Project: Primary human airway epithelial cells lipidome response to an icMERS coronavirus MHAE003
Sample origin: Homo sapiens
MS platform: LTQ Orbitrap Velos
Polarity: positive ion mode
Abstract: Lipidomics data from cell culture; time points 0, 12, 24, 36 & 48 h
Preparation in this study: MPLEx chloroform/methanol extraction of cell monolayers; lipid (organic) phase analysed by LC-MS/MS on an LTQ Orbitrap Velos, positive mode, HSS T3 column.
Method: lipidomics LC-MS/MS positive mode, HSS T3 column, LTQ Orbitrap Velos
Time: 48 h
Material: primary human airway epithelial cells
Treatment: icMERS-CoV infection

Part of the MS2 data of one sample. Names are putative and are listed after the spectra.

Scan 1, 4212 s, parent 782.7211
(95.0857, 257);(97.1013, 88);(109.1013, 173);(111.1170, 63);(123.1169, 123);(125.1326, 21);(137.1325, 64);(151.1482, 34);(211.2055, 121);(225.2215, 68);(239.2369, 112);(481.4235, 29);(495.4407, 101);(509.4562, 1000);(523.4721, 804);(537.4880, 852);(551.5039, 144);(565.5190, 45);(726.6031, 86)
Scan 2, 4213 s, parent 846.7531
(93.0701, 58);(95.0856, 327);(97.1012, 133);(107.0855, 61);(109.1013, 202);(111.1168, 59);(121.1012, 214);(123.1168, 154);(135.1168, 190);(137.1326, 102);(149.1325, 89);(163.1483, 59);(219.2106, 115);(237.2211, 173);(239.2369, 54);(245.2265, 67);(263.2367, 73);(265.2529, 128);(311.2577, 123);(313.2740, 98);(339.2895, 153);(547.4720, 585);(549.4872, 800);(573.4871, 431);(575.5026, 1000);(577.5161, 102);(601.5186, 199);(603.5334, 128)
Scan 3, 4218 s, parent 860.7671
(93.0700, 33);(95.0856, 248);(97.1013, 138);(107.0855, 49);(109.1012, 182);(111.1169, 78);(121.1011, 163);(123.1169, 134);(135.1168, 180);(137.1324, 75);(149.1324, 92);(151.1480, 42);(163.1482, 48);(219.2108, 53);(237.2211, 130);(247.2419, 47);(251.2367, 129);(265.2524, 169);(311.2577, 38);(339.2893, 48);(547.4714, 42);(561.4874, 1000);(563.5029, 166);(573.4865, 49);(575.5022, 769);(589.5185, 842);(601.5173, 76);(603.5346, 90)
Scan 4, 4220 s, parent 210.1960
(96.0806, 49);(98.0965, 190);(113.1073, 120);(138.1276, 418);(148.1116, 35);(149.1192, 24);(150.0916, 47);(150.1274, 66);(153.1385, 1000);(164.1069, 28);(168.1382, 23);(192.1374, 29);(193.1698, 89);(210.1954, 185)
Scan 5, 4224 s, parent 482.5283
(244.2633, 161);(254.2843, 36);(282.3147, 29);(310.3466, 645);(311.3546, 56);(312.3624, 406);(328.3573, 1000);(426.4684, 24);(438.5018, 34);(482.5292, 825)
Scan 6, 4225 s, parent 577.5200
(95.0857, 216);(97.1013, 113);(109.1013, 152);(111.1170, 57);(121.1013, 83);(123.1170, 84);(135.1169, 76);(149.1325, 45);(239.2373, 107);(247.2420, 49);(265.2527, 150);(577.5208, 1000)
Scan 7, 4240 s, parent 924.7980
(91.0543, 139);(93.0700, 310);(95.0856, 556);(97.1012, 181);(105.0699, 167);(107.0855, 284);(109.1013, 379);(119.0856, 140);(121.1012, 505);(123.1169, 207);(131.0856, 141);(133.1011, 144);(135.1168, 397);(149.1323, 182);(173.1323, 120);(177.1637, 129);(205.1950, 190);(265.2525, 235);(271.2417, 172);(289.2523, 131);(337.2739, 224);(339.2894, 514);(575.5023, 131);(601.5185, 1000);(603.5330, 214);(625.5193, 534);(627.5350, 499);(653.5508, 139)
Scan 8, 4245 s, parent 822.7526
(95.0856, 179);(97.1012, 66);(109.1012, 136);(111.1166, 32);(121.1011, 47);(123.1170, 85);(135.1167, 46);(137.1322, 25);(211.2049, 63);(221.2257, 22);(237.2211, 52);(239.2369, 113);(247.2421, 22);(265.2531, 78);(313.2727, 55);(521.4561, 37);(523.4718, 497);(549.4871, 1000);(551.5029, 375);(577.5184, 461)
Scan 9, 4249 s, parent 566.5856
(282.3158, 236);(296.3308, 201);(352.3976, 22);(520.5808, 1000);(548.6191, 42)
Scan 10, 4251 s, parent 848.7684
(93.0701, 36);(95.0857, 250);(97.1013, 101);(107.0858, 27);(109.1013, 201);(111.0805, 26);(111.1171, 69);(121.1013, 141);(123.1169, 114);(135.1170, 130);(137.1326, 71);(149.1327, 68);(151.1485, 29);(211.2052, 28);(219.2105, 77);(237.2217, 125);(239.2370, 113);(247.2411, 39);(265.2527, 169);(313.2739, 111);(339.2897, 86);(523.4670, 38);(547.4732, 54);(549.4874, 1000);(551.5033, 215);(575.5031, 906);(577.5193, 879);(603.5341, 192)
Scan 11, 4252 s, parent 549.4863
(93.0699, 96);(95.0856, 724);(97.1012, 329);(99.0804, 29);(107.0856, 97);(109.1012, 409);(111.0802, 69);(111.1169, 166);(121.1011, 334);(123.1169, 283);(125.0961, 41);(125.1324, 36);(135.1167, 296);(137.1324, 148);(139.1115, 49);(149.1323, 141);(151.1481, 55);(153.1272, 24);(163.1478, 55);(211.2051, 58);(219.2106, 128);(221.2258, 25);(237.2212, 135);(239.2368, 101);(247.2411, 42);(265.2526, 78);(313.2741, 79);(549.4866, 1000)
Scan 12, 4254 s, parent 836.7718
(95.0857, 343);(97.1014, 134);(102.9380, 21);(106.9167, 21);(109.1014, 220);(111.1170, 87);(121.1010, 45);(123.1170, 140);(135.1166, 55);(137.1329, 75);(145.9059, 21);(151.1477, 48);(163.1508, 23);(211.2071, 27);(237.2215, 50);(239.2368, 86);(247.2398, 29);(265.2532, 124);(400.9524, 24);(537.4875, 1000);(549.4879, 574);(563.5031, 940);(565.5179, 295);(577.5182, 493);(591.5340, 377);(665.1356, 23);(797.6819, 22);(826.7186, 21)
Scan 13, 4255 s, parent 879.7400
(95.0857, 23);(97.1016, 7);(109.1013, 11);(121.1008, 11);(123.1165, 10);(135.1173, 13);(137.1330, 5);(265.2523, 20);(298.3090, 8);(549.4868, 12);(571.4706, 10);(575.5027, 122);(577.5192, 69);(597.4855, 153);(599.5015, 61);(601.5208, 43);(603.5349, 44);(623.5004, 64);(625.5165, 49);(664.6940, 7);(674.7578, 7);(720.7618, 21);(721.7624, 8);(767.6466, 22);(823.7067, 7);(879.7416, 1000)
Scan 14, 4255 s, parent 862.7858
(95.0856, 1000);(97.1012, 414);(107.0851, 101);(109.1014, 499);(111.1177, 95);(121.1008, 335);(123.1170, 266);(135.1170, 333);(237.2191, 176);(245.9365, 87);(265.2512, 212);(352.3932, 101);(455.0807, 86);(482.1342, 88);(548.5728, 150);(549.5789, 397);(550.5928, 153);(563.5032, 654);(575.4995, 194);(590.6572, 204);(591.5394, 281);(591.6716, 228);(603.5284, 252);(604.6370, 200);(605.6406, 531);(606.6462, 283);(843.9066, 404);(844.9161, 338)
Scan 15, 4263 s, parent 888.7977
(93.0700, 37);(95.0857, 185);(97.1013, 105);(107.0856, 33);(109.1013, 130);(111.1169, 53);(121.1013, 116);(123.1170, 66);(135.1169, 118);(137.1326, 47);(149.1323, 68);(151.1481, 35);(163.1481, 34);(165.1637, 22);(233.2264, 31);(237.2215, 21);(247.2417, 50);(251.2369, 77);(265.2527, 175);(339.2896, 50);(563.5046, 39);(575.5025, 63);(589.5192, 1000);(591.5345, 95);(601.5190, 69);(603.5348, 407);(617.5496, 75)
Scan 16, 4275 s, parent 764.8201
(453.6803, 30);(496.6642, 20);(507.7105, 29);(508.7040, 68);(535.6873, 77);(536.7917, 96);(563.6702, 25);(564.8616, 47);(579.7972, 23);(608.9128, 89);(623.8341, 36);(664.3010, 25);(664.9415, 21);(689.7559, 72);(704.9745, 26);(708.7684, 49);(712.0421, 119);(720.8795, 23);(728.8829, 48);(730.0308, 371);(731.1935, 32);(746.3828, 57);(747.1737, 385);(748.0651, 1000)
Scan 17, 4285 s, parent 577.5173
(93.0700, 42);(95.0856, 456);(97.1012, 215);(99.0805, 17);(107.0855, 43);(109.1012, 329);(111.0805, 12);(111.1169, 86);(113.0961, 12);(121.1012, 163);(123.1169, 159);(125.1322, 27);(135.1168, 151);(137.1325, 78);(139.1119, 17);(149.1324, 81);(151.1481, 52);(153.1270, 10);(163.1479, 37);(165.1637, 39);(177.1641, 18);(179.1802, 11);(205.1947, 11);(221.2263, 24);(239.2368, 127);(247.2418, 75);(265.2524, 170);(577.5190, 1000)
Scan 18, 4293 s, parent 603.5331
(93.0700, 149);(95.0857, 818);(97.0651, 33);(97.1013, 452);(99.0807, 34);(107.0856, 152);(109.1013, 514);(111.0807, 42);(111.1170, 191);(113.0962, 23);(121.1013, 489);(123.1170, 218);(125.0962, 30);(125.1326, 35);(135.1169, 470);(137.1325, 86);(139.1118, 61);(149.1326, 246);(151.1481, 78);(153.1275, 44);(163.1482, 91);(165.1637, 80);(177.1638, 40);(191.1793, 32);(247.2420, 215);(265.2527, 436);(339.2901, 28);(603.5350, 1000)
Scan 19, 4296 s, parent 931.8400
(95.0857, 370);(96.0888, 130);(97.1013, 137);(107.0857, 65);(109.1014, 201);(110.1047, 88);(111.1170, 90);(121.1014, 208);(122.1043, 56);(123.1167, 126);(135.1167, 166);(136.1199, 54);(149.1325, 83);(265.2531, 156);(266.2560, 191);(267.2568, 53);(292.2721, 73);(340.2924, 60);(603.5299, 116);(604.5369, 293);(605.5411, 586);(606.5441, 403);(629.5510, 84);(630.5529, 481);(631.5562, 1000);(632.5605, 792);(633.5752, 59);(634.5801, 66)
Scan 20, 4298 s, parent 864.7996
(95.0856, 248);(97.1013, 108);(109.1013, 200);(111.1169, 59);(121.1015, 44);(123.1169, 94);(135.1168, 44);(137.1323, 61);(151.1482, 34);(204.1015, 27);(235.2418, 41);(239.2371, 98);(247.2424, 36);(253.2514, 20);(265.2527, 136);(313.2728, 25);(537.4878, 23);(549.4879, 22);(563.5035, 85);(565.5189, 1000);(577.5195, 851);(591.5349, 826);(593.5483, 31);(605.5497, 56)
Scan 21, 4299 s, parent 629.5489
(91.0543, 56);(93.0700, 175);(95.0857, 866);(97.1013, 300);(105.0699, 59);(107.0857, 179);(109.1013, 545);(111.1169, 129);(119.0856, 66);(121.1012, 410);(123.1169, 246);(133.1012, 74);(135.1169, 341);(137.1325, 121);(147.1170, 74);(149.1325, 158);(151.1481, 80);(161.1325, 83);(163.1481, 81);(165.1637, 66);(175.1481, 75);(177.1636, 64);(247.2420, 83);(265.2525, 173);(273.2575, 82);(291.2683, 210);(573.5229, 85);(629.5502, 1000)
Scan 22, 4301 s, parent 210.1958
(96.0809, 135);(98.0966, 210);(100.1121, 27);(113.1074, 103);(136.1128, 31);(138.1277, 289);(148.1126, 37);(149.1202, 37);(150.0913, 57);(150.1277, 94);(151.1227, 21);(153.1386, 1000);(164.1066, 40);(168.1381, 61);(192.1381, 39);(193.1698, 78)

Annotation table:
1 (782.7211): Lipid: TG 45:0 (C48H92O6, [M+NH4]+).
Annotated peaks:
- m/z 95.0857 C7H11+
- m/z 97.1013 C7H13+
- m/z 109.1013 C8H13+
- m/z 111.1170 C8H15+
- m/z 123.1169 C9H15+
- m/z 137.1325 C10H17+
- m/z 211.2055 C14H27O+
- m/z 225.2215 C15H29O+
- m/z 239.2369 C16H31O+
- m/z 495.4407 C31H59O4+
- m/z 509.4562 C32H61O4+
- m/z 523.4721 C33H63O4+
- m/z 537.4880 C34H65O4+
- m/z 551.5039 C35H67O4+
- m/z 565.5190 C36H69O4+
2 (846.7531): Level 3: TG 50:3 | C53H96O6 | [M+NH4]+.
Annotated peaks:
- m/z 93.0701 C7H9+
- m/z 95.0856 C7H11+
- m/z 97.1012 C7H13+
- m/z 107.0855 C8H11+
- m/z 109.1013 C8H13+
- m/z 111.1168 C8H15+
- m/z 121.1012 C9H13+
- m/z 123.1168 C9H15+
- m/z 135.1168 C10H15+
- m/z 137.1326 C10H17+
- m/z 149.1325 C11H17+
- m/z 163.1483 C12H19+
- m/z 219.2106 C16H27+
- m/z 237.2211 C16H29O+
- m/z 239.2369 C16H31O+
- m/z 245.2265 C18H29+
- m/z 263.2367 C18H31O+
- m/z 265.2529 C18H33O+
- m/z 311.2577 C19H35O3+
- m/z 313.2740 C19H37O3+
- m/z 339.2895 C21H39O3+
- m/z 547.4720 C35H63O4+
- m/z 549.4872 C35H65O4+
- m/z 573.4871 C37H65O4+
- m/z 575.5026 C37H67O4+
- m/z 577.5161 C37H69O4+
- m/z 601.5186 C39H69O4+
- m/z 603.5334 C39H71O4+
3 (860.7671): [M+NH4]+ of TG 51:3, C54H98O6 (rule-based lipid annotation).
Annotated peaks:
- m/z 95.0856 C7H11+
- m/z 97.1013 C7H13+
- m/z 107.0855 C8H11+
- m/z 109.1012 C8H13+
- m/z 111.1169 C8H15+
- m/z 121.1011 C9H13+
- m/z 123.1169 C9H15+
- m/z 135.1168 C10H15+
- m/z 137.1324 C10H17+
- m/z 149.1324 C11H17+
- m/z 151.1480 C11H19+
- m/z 163.1482 C12H19+
- m/z 219.2108 C16H27+
- m/z 237.2211 C16H29O+
- m/z 247.2419 C18H31+
- m/z 251.2367 C17H31O+
- m/z 265.2524 C18H33O+
- m/z 339.2893 C21H39O3+
- m/z 547.4714 C35H63O4+
- m/z 561.4874 C36H65O4+
- m/z 563.5029 C36H67O4+
- m/z 573.4865 C37H65O4+
- m/z 575.5022 C37H67O4+
- m/z 589.5185 C38H69O4+
- m/z 601.5173 C39H69O4+
- m/z 603.5346 C39H71O4+
4 (210.1960): Ion C12H24N3+, likely [M+H]+ of C12H23N3; structure open.
Annotated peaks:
- m/z 96.0806 C6H10N+
- m/z 98.0965 C6H12N+
- m/z 113.1073 C6H13N2+ loss of C6H11N
- m/z 138.1276 C9H16N+ loss of C3H8N2
- m/z 150.1274 C10H16N+ loss of C2H8N2
- m/z 153.1385 C9H17N2+ loss of C3H7N
- m/z 193.1698 C12H21N2+ loss of NH3
- m/z 210.1954 C12H24N3+ precursor
5 (482.5283): The ion is C32H68NO+. Class: Organonitrogen compounds. Estimated probability 0.98.
Annotated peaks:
- m/z 244.2633 C15H34NO+
- m/z 310.3466 C21H44N+
- m/z 312.3624 C21H46N+
- m/z 328.3573 C21H46NO+
- m/z 482.5292 C32H68NO+ precursor
6 (577.5200): The ion is C37H69O4+. Class: Glycerolipids. Estimated probability 1.00.
Annotated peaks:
- m/z 95.0857 C7H11+
- m/z 97.1013 C7H13+
- m/z 109.1013 C8H13+
- m/z 111.1170 C8H15+
- m/z 121.1013 C9H13+
- m/z 123.1170 C9H15+
- m/z 135.1169 C10H15+
- m/z 149.1325 C11H17+
- m/z 239.2373 C16H31O+
- m/z 247.2420 C18H31+
- m/z 265.2527 C18H33O+
- m/z 577.5208 C37H69O4+ precursor
7 (924.7980): triacylglycerol; TG 56:6; C59H102O6; [M+NH4]+.
Annotated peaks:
- m/z 91.0543 C7H7+
- m/z 93.0700 C7H9+
- m/z 95.0856 C7H11+
- m/z 97.1012 C7H13+
- m/z 105.0699 C8H9+
- m/z 107.0855 C8H11+
- m/z 109.1013 C8H13+
- m/z 119.0856 C9H11+
- m/z 121.1012 C9H13+
- m/z 123.1169 C9H15+
- m/z 131.0856 C10H11+
- m/z 133.1011 C10H13+
- m/z 135.1168 C10H15+
- m/z 149.1323 C11H17+
- m/z 173.1323 C13H17+
- m/z 177.1637 C13H21+
- m/z 205.1950 C15H25+
- m/z 265.2525 C18H33O+
- m/z 271.2417 C20H31+
- m/z 289.2523 C20H33O+
- m/z 337.2739 C21H37O3+
- m/z 339.2894 C21H39O3+
- m/z 575.5023 C37H67O4+
- m/z 601.5185 C39H69O4+
- m/z 603.5330 C39H71O4+
- m/z 625.5193 C41H69O4+
- m/z 627.5350 C41H71O4+
- m/z 653.5508 C43H73O4+
8 (822.7526): Level 3: TG 48:1 | C51H96O6 | [M+NH4]+.
Annotated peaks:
- m/z 95.0856 C7H11+
- m/z 97.1012 C7H13+
- m/z 109.1012 C8H13+
- m/z 121.1011 C9H13+
- m/z 123.1170 C9H15+
- m/z 135.1167 C10H15+
- m/z 211.2049 C14H27O+
- m/z 237.2211 C16H29O+
- m/z 239.2369 C16H31O+
- m/z 265.2531 C18H33O+
- m/z 313.2727 C19H37O3+
- m/z 523.4718 C33H63O4+
- m/z 549.4871 C35H65O4+
- m/z 551.5029 C35H67O4+
- m/z 577.5184 C37H69O4+
9 (566.5856): Ion C37H76NO2+, likely [M+H]+ of C37H75NO2; structure open.
Annotated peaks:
- m/z 282.3158 C19H40N+
- m/z 296.3308 C20H42N+
- m/z 520.5808 C36H74N+ loss of CH2O2
Ranked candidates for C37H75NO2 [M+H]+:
- 0.09 CCCCCCCCCCCCCCCCCCNC(CCCCCCCCCCCCCCCCC)C(=O)O (in silico)
- 0.06 CCCCCCCCCCCCCCCCCCC(NCCCCCCCCCCCCCCCCC)C(=O)O (in silico)
- 0.03 CCCCCCCCCCCCCCCCCCCC(NCCCCCCCCCCCCCCCC)C(=O)O (in silico)
- 0.82 something else
10 (848.7684): triacylglycerol; TG 50:2; C53H98O6; [M+NH4]+.
Annotated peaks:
- m/z 95.0857 C7H11+
- m/z 97.1013 C7H13+
- m/z 109.1013 C8H13+
- m/z 111.1171 C8H15+
- m/z 121.1013 C9H13+
- m/z 123.1169 C9H15+
- m/z 135.1170 C10H15+
- m/z 137.1326 C10H17+
- m/z 149.1327 C11H17+
- m/z 219.2105 C16H27+
- m/z 237.2217 C16H29O+
- m/z 239.2370 C16H31O+
- m/z 265.2527 C18H33O+
- m/z 313.2739 C19H37O3+
- m/z 339.2897 C21H39O3+
- m/z 547.4732 C35H63O4+
- m/z 549.4874 C35H65O4+
- m/z 551.5033 C35H67O4+
- m/z 575.5031 C37H67O4+
- m/z 577.5193 C37H69O4+
- m/z 603.5341 C39H71O4+
11 (549.4863): Ion C35H65O4+, likely [M+H-H2O]+ of C35H66O5; structure open. Estimated probability 0.92.
Annotated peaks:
- m/z 93.0699 C7H9+
- m/z 95.0856 C7H11+
- m/z 97.1012 C7H13+
- m/z 107.0856 C8H11+
- m/z 109.1012 C8H13+
- m/z 111.0802 C7H11O+
- m/z 111.1169 C8H15+
- m/z 121.1011 C9H13+
- m/z 123.1169 C9H15+
- m/z 125.0961 C8H13O+
- m/z 125.1324 C9H17+
- m/z 135.1167 C10H15+
- m/z 137.1324 C10H17+
- m/z 139.1115 C9H15O+
- m/z 149.1323 C11H17+
- m/z 151.1481 C11H19+
- m/z 163.1478 C12H19+
- m/z 211.2051 C14H27O+
- m/z 219.2106 C16H27+
- m/z 237.2212 C16H29O+
- m/z 239.2368 C16H31O+
- m/z 247.2411 C18H31+
- m/z 265.2526 C18H33O+
- m/z 313.2741 C19H37O3+
- m/z 549.4866 C35H65O4+ precursor
12 (836.7718): triacylglycerol; TG 49:1; C52H98O6; [M+NH4]+.
Annotated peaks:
- m/z 95.0857 C7H11+
- m/z 97.1014 C7H13+
- m/z 109.1014 C8H13+
- m/z 111.1170 C8H15+
- m/z 121.1010 C9H13+
- m/z 123.1170 C9H15+
- m/z 135.1166 C10H15+
- m/z 137.1329 C10H17+
- m/z 151.1477 C11H19+
- m/z 237.2215 C16H29O+
- m/z 239.2368 C16H31O+
- m/z 265.2532 C18H33O+
- m/z 537.4875 C34H65O4+
- m/z 549.4879 C35H65O4+
- m/z 563.5031 C36H67O4+
- m/z 565.5179 C36H69O4+
- m/z 577.5182 C37H69O4+
- m/z 591.5340 C38H71O4+
13 (879.7400): Ion C55H100NaO6+, likely [M+Na]+ of C55H100O6; structure open. Class: Glycerolipids. Estimated probability 0.97.
Annotated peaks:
- m/z 95.0857 C7H11+
- m/z 97.1016 C7H13+
- m/z 109.1013 C8H13+
- m/z 121.1008 C9H13+
- m/z 123.1165 C9H15+
- m/z 135.1173 C10H15+
- m/z 623.5004 C39H68NaO4+
- m/z 879.7416 C55H100NaO6+ precursor
14 (862.7858): The ion is C54H104NO6+. Estimated probability 0.99.
Annotated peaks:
- m/z 95.0856 C7H11+
- m/z 97.1012 C7H13+
- m/z 107.0851 C8H11+
- m/z 109.1014 C8H13+
- m/z 111.1177 C8H15+
- m/z 121.1008 C9H13+
- m/z 123.1170 C9H15+
- m/z 135.1170 C10H15+
- m/z 265.2512 C18H33O+
- m/z 352.3932 C24H50N+
- m/z 548.5728 C37H74NO+
- m/z 550.5928 C37H76NO+
- m/z 563.5032 C36H67O4+
- m/z 575.4995 C37H67O4+
- m/z 590.6572 C41H84N+
- m/z 591.5394 C38H71O4+
- m/z 604.6370 C41H82NO+
15 (888.7977): Lipid: TG 53:3 (C56H102O6, [M+NH4]+).
Annotated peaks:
- m/z 95.0857 C7H11+
- m/z 97.1013 C7H13+
- m/z 109.1013 C8H13+
- m/z 111.1169 C8H15+
- m/z 121.1013 C9H13+
- m/z 123.1170 C9H15+
- m/z 135.1169 C10H15+
- m/z 137.1326 C10H17+
- m/z 149.1323 C11H17+
- m/z 247.2417 C18H31+
- m/z 251.2369 C17H31O+
- m/z 265.2527 C18H33O+
- m/z 339.2896 C21H39O3+
- m/z 575.5025 C37H67O4+
- m/z 589.5192 C38H69O4+
- m/z 591.5345 C38H71O4+
- m/z 601.5190 C39H69O4+
- m/z 603.5348 C39H71O4+
- m/z 617.5496 C40H73O4+
16 (764.8201): No annotation.
17 (577.5173): The ion is C37H69O4+. Estimated probability 1.00.
Annotated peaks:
- m/z 93.0700 C7H9+
- m/z 95.0856 C7H11+
- m/z 97.1012 C7H13+
- m/z 107.0855 C8H11+
- m/z 109.1012 C8H13+
- m/z 111.1169 C8H15+
- m/z 121.1012 C9H13+
- m/z 123.1169 C9H15+
- m/z 125.1322 C9H17+
- m/z 135.1168 C10H15+
- m/z 137.1325 C10H17+
- m/z 149.1324 C11H17+
- m/z 151.1481 C11H19+
- m/z 163.1479 C12H19+
- m/z 165.1637 C12H21+
- m/z 221.2263 C16H29+
- m/z 239.2368 C16H31O+
- m/z 247.2418 C18H31+
- m/z 265.2524 C18H33O+
- m/z 577.5190 C37H69O4+ precursor
18 (603.5331): Ion C39H71O4+, likely [M+H-H2O]+ of C39H72O5; structure open. Estimated probability 0.96.
Annotated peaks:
- m/z 93.0700 C7H9+
- m/z 95.0857 C7H11+
- m/z 97.0651 C6H9O+
- m/z 97.1013 C7H13+
- m/z 99.0807 C6H11O+
- m/z 107.0856 C8H11+
- m/z 109.1013 C8H13+
- m/z 111.0807 C7H11O+
- m/z 111.1170 C8H15+
- m/z 121.1013 C9H13+
- m/z 123.1170 C9H15+
- m/z 125.1326 C9H17+
- m/z 135.1169 C10H15+
- m/z 137.1325 C10H17+
- m/z 139.1118 C9H15O+
- m/z 149.1326 C11H17+
- m/z 151.1481 C11H19+
- m/z 153.1275 C10H17O+
- m/z 163.1482 C12H19+
- m/z 165.1637 C12H21+
- m/z 177.1638 C13H21+
- m/z 247.2420 C18H31+
- m/z 265.2527 C18H33O+
- m/z 603.5350 C39H71O4+ precursor
19 (931.8400): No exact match. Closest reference: TG 54:3 ([M+NH4]+ 902.8171), shifted by +29.0265 (+CH3N). Formula C58H107NO6, [M+NH4]+. The scaffold is a hypothesis.
Annotated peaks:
- m/z 95.0857 C7H11+
- m/z 97.1013 C7H13+
- m/z 107.0857 C8H11+
- m/z 109.1014 C8H13+
- m/z 111.1170 C8H15+
- m/z 121.1014 C9H13+
- m/z 123.1167 C9H15+
- m/z 135.1167 C10H15+
- m/z 149.1325 C11H17+
- m/z 265.2531 C18H33O+
- m/z 603.5299 C34H71N2O6+
- m/z 606.5441 C38H72NO4+
- m/z 632.5605 C40H74NO4+
20 (864.7996): triacylglycerol; TG 51:1; C54H102O6; [M+NH4]+. Only the total of carbons and double bonds is known.
Annotated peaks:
- m/z 95.0856 C7H11+
- m/z 97.1013 C7H13+
- m/z 109.1013 C8H13+
- m/z 111.1169 C8H15+
- m/z 121.1015 C9H13+
- m/z 123.1169 C9H15+
- m/z 135.1168 C10H15+
- m/z 137.1323 C10H17+
- m/z 235.2418 C17H31+
- m/z 239.2371 C16H31O+
- m/z 265.2527 C18H33O+
- m/z 563.5035 C36H67O4+
- m/z 565.5189 C36H69O4+
- m/z 577.5195 C37H69O4+
- m/z 591.5349 C38H71O4+
- m/z 605.5497 C39H73O4+
21 (629.5489): Ion formula probably C41H73O4+.
Annotated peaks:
- m/z 91.0543 C7H7+
- m/z 93.0700 C7H9+
- m/z 95.0857 C7H11+
- m/z 97.1013 C7H13+
- m/z 105.0699 C8H9+
- m/z 107.0857 C8H11+
- m/z 109.1013 C8H13+
- m/z 111.1169 C8H15+
- m/z 119.0856 C9H11+
- m/z 121.1012 C9H13+
- m/z 123.1169 C9H15+
- m/z 133.1012 C10H13+
- m/z 135.1169 C10H15+
- m/z 137.1325 C10H17+
- m/z 147.1170 C11H15+
- m/z 149.1325 C11H17+
- m/z 151.1481 C11H19+
- m/z 161.1325 C12H17+
- m/z 163.1481 C12H19+
- m/z 165.1637 C12H21+
- m/z 175.1481 C13H19+
- m/z 177.1636 C13H21+
- m/z 247.2420 C18H31+
- m/z 265.2525 C18H33O+
- m/z 273.2575 C20H33+
- m/z 291.2683 C20H35O+
- m/z 573.5229 C38H69O3+ loss of C3H4O
- m/z 629.5502 C41H73O4+ precursor
22 (210.1958): Ion C12H24N3+, likely [M+H]+ of C12H23N3; structure open. Estimated probability 0.85.
Annotated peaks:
- m/z 96.0809 C6H10N+
- m/z 98.0966 C6H12N+
- m/z 113.1074 C6H13N2+ loss of C6H11N
- m/z 138.1277 C9H16N+ loss of C3H8N2
- m/z 150.1277 C10H16N+ loss of C2H8N2
- m/z 153.1386 C9H17N2+ loss of C3H7N
- m/z 193.1698 C12H21N2+ loss of NH3
